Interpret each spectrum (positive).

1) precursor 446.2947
59.0495   822 (C3H7O+) | 70.0654   235 | 72.0810   90 | 74.0602   71 | 84.0807   79 | 86.0964   254 | 87.0440   282 (C4H7O2+) | 89.0596   978 (C4H9O2+) | 103.0752   999 (C5H11O2+) | 133.0858   620 (C6H13O3+) | 147.1014   355 (C7H15O3+) | 177.1122   147 (C8H17O4+) | 187.1438   97 | 429.2696   107 (C19H41O10+)
-> Ion formula C19H44NO10+; adduct and structure open. Likely class: Organooxygen compounds. Confidence 1.00. Eluted at 2.9 min.

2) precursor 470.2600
70.0653   247 (C4H8N+) | 72.0809   218 (C4H10N+) | 84.0444   546 (C4H6NO+) | 86.0964   340 (C5H12N+) | 101.0708   999 (C4H9N2O+) | 129.0657   92 (C5H9N2O2+) | 132.1018   157 (C6H14NO2+) | 183.1126   608 (C9H15N2O2+) | 197.1282   227 (C10H17N2O2+) | 211.1076   258 (C10H15N2O3+) | 229.1543   91 (C11H21N2O3+) | 242.1496   324 (C11H20N3O3+) | 243.1334   315 (C11H19N2O4+) | 339.1660   357 (C15H23N4O5+)
-> C21H36N5O7+; most likely C21H35N5O7 as [M+H]+. No structure assigned. Likely class: Polypeptides. Confidence 0.96. Eluted at 3.0 min.

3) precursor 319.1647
124.0756   45 (C7H10NO+) | 148.0755   968 (C9H10NO+) | 166.0862   999 (C9H12NO2+) | 176.0706   42 (C10H10NO2+) | 194.0810   518 (C10H12NO3+) | 231.1491   43 (C14H19N2O+) | 273.1592   267 (C16H21N2O2+) | 301.1538   131 (C17H21N2O3+)
-> C17H23N2O4+; most likely C17H22N2O4 as [M+H]+. No structure assigned. Confidence 0.96. Eluted at 3.5 min.

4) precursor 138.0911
56.9651   94 | 65.0388   136 (C5H5+) | 69.0700   23 (C5H9+) | 92.0493   484 (C6H6N+) | 93.0697   34 (C7H9+) | 110.0962   25 (C7H12N+) | 121.0646   54 (C8H9O+) | 123.0676   103 (C7H9NO+•) | 138.0910   999 (C8H12NO+ precursor)
-> C8H12NO+; most likely C8H11NO as [M+H]+. No structure assigned. Likely class: Phenols. Confidence 0.91. Eluted at 3.3 min.

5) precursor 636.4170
87.0440   195 (C4H7O2+) | 89.0596   999 (C4H9O2+) | 103.0389   339 (C4H7O3+) | 131.0701   62 (C6H11O3+) | 133.0858   638 (C6H13O3+) | 147.0651   52 (C6H11O4+) | 177.1120   157 (C8H17O4+)
-> C28H62NO14+; most likely C28H58O14 as [M+NH4]+. No structure assigned. Likely class: Organooxygen compounds. Confidence 0.92. Eluted at 3.0 min.
Ranked candidates for C28H58O14 [M+NH4]+: CCOCCOCCOCCOCCOCCOCCOCCOCCOCCOCCOCCOCCOCCO: 19% | OCCOCCOCCOCCOCCOCCOCCCCOCCOCCOCCOCCOCCOCCO (in silico): 13% | not listed: 68%

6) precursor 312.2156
60.0811   125 (C3H10N+) | 85.0284   999 (C4H5O2+) | 86.0964   56 (C5H12N+) | 109.1011   88 (C8H13+) | 124.0755   42 (C7H10NO+) | 253.1428   55 (C14H21O4+) | 312.2160   371 (C17H30NO4+ precursor)
-> Lipid: CAR 10:2 (C17H29NO4, [M+H]+). Double-bond position and branching are not determined. Eluted at 3.2 min.

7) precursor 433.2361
60.0811   149 (C3H10N+) | 70.0654   121 (C4H8N+) | 81.0699   94 (C6H9+) | 84.0808   57 (C5H10N+) | 85.0284   999 (C4H5O2+) | 89.0596   81 (C4H9O2+) | 109.1011   59 (C8H13+) | 123.1167   82 (C9H15+) | 130.0861   165 (C6H12NO2+) | 144.1018   173 (C7H14NO2+) | 151.1116   90 (C10H15O+) | 169.1219   55 (C10H17O2+) | 253.1430   241 (C14H21O4+) | 433.2365   542 (C20H37N2O6S+ precursor)
-> C20H37N2O6S+; most likely C20H36N2O6S as [M+H]+. No structure assigned. Confidence 0.91. Eluted at 3.1 min.
Ranked candidates for C20H36N2O6S [M+H]+: CCCCCC=CC(CC(=O)OC(CC(=O)[O-])C[N+](C)(C)C)SCC(N)C(=O)O (in silico): 14% | CCCCCC=CC(CC(=O)OC(CCC(=O)[O-])[N+](C)(C)C)SCC(N)C(=O)O (in silico): 3% | not listed: 83%

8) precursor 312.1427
70.0653   41 (C4H8N+) | 85.0284   298 (C4H5O2+) | 110.0599   42 (C6H8NO+) | 124.0756   999 (C7H10NO+) | 138.0912   195 (C8H12NO+) | 166.0861   332 (C9H12NO2+) | 168.1018   43 (C9H14NO2+) | 206.1174   73 (C12H16NO2+) | 234.1122   162 (C13H16NO3+) | 248.1277   71 (C14H18NO3+) | 276.1224   124 (C15H18NO4+) | 294.1328   213 (C15H20NO5+) | 312.1425   185 (C15H22NO6+ precursor)
-> Ion formula C15H22NO6+; adduct and structure open. Confidence 0.99. Eluted at 3.1 min.

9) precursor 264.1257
55.0546   173 (C4H7+) | 67.0545   61 (C5H7+) | 70.0653   72 (C4H8N+) | 83.0855   206 (C6H11+) | 86.0964   73 (C5H12N+) | 97.1011   683 (C7H13+) | 107.0854   93 (C8H11+) | 115.0574   250 (C6H11S+) | 120.0806   294 (C8H10N+) | 125.0959   999 (C8H13O+) | 143.1065   323 (C8H15O2+) | 194.1173   207 (C11H16NO2+) | 247.0993   442 (C11H19O4S+) | 264.1249   76 (C11H22NO4S+ precursor)
-> C11H22NO4S+; most likely C11H21NO4S as [M+H]+. No structure assigned. Likely class: Carboxylic acids and derivatives. Confidence 0.98. Eluted at 3.0 min.
Ranked candidates for C11H21NO4S [M+H]+: CCCCCC(CC(=O)O)SCC(N)C(=O)O (in silico): 15% | not listed: 85%

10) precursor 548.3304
70.0653   54 | 73.0286   102 (C3H5O2+) | 87.0440   112 (C4H7O2+) | 89.0596   999 (C4H9O2+) | 99.0439   114 (C5H7O2+) | 103.0388   53 (C4H7O3+) | 117.0545   687 (C5H9O3+) | 133.0857   580 (C6H13O3+) | 177.1119   146 (C8H17O4+)
-> C23H50NO13+; most likely C23H46O13 as [M+NH4]+. No structure assigned. Likely class: Carboxylic acids and derivatives. Confidence 0.95. Eluted at 3.0 min.
Ranked candidates for C23H46O13 [M+NH4]+: O=C(O)CCOCCOCCOCCOCCOCCOCCOCCOCCOCCOCCO: 20% | COC(=O)COCCOCCOCCOCCOCCOCCOCCOCCOCCOCCO: 12% | O=COCCOCCOCCOCCOCCOCCOCCOCCOCCOCCOCCO (in silico): 11% | not listed: 57%

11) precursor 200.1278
70.0653   58 (C4H8N+) | 71.0493   501 (C4H7O+) | 84.0807   308 (C5H10N+) | 86.0963   66 (C5H12N+) | 89.0596   57 (C4H9O2+) | 98.0599   41 (C5H8NO+) | 112.0755   79 (C6H10NO+) | 154.1224   999 (C9H16NO+) | 155.1260   40 | 158.0810   45 (C7H12NO3+) | 182.1172   71 (C10H16NO2+) | 200.1277   314 (C10H18NO3+ precursor)
-> Ion formula C10H18NO3+; adduct and structure open. Possibly formed in the source. Confidence 1.00. Eluted at 3.0 min.

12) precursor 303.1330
124.0755   199 (C7H10NO+) | 138.0911   55 (C8H12NO+) | 180.1017   795 (C10H14NO2+) | 184.1694   252 | 229.1333   193 (C14H17N2O+) | 257.1280   999 (C15H17N2O2+) | 258.1113   170 (C15H16NO3+) | 258.1323   48 | 285.1226   86 (C16H17N2O3+) | 303.1324   142 (C16H19N2O4+ precursor)
-> Ion formula C16H19N2O4+; adduct and structure open. Confidence 0.99. Eluted at 3.3 min.

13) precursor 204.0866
70.0654   51 (C4H8N+) | 84.0444   382 (C4H6NO+) | 84.0808   88 (C5H10N+) | 86.0965   109 (C5H12N+) | 88.0757   53 (C4H10NO+) | 96.0443   85 (C5H6NO+) | 98.0600   97 (C5H8NO+) | 117.0545   57 (C5H9O3+) | 126.0549   702 (C6H8NO2+) | 138.0549   999 (C7H8NO2+) | 144.0655   256 (C6H10NO3+) | 168.0655   114 (C8H10NO3+) | 186.0760   49 (C8H12NO4+) | 204.0859   48 (C8H14NO5+ precursor)
-> Ion formula C8H14NO5+; adduct and structure open. Likely class: Organooxygen compounds. Confidence 1.00. Eluted at 2.9 min.

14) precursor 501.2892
87.0440   999 (C4H7O2+) | 89.0596   235 (C4H9O2+) | 133.0857   111 (C6H13O3+)
-> Ion formula C22H45O12+; adduct and structure open. Confidence 0.95. Eluted at 3.2 min.

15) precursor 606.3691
87.0440   999 (C4H7O2+) | 89.0596   258 (C4H9O2+) | 133.0858   139 (C6H13O3+)
-> C26H56NO14+; most likely C26H52O14 as [M+NH4]+. No structure assigned. Likely class: Carboxylic acids and derivatives. Confidence 1.00. Eluted at 3.3 min.
Ranked candidates for C26H52O14 [M+NH4]+: CC(=O)OCCOCCOCCOCCOCCOCCOCCOCCOCCOCCOCCOCCO (in silico): 23% | not listed: 77%

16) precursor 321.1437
243.1125   220 (C14H15N2O2+) | 257.1280   176 (C15H17N2O2+) | 258.1117   279 (C15H16NO3+) | 285.1226   999 (C16H17N2O3+) | 286.1301   62 | 303.1330   196 (C16H19N2O4+) | 304.1147   71
-> C16H21N2O5+; most likely C16H20N2O5 as [M+H]+. No structure assigned. Confidence 0.90. Eluted at 3.2 min.

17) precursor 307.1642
126.0912   49 (C7H12NO+) | 136.0755   139 (C8H10NO+) | 138.0912   275 (C8H12NO+) | 152.0704   159 (C8H10NO2+) | 164.0704   999 (C9H10NO2+) | 170.0810   47 (C8H12NO3+) | 182.0809   245 (C9H12NO3+)
-> Ion formula C16H23N2O4+; adduct and structure open. Confidence 0.99. Eluted at 3.0 min.

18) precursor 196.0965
89.0596   49 (C4H9O2+) | 108.0806   999 (C7H10N+) | 134.0963   47 (C9H12N+) | 136.0755   544 (C8H10NO+) | 150.0912   429 (C9H12NO+) | 168.1017   213 (C9H14NO2+) | 178.0860   205 (C10H12NO2+) | 196.0965   63 (C10H14NO3+ precursor)
-> C10H14NO3+; most likely C10H13NO3 as [M+H]+. No structure assigned. Confidence 0.90. Eluted at 3.0 min.
Ranked candidates for C10H13NO3 [M+H]+: 3-(5-formyl-2,4-dimethyl-1H-pyrrol-3-yl)propanoic acid, Cc1[nH]c(C=O)c(C)c1CCC(=O)O: 47% | 3-(2-formyl-4,5-dimethyl-1H-pyrrol-3-yl)propanoic acid, Cc1[nH]c(C=O)c(CCC(=O)O)c1C: 4% | 3-(4-ethyl-5-formyl-1H-pyrrol-3-yl)propanoic acid, CCc1c(CCC(=O)O)c[nH]c1C=O: 3% | 3-(3-formyl-2,4-dimethylpyrrol-1-yl)propanoic acid, Cc1cn(CCC(=O)O)c(C)c1C=O: 3% | not listed: 43%

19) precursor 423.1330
70.0653   102 (C4H8N+) | 124.0868   820 (C6H10N3+) | 132.0806   186 (C9H10N+) | 148.0755   113 (C9H10NO+) | 150.0913   167 (C9H12NO+) | 156.0807   240 (C11H10N+) | 204.0436   999 | 229.0970   260 | 252.0862   140 (C12H14NO5+) | 300.0527   250 (C12H14NO6S+) | 305.1057   174 | 319.1217   573 | 361.1327   111 (C17H21N4O3S+) | 423.1329   626 (C18H23N4O6S+ precursor)
-> C18H23N4O6S+; most likely C18H22N4O6S as [M+H]+. No structure assigned. Likely class: Benzene and substituted derivatives. Confidence 0.93. Eluted at 2.9 min.

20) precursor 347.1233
70.0653   199 (C4H8N+) | 72.0810   179 (C4H10N+) | 86.0964   234 (C5H12N+) | 138.0549   157 (C7H8NO2+) | 166.0498   141 (C8H8NO3+) | 166.0860   150 (C9H12NO2+) | 173.1283   159 | 182.0810   141 (C9H12NO3+) | 226.0863   179 (C14H12NO2+) | 241.0969   212 (C14H13N2O2+) | 269.0915   135 (C15H13N2O3+) | 287.1019   264 (C15H15N2O4+) | 301.1176   231 (C16H17N2O4+) | 347.1237   999 (C17H19N2O6+ precursor)
-> C17H19N2O6+; most likely C17H18N2O6 as [M+H]+. No structure assigned. Confidence 0.84. Eluted at 3.0 min.
Ranked candidates for C17H18N2O6 [M+H]+: Miraxanthin V, O=C(O)C1=CC(=CC=NCCc2ccc(O)c(O)c2)CC(C(=O)O)N1: 8% | O=Cc1cc(CCC(=O)O)c(Cc2[nH]c(C=O)cc2CCC(=O)O)[nH]1: 7% | not listed: 85%

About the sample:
Sample origin: Homo sapiens
Acquired on: Q Exactive
Study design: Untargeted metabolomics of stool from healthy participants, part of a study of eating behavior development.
Clinical group: healthy
Extract: ethanol-water (9:1)
Material: stool
Method: C18 RP-UHPLC, Q Exactive, positive mode
Study: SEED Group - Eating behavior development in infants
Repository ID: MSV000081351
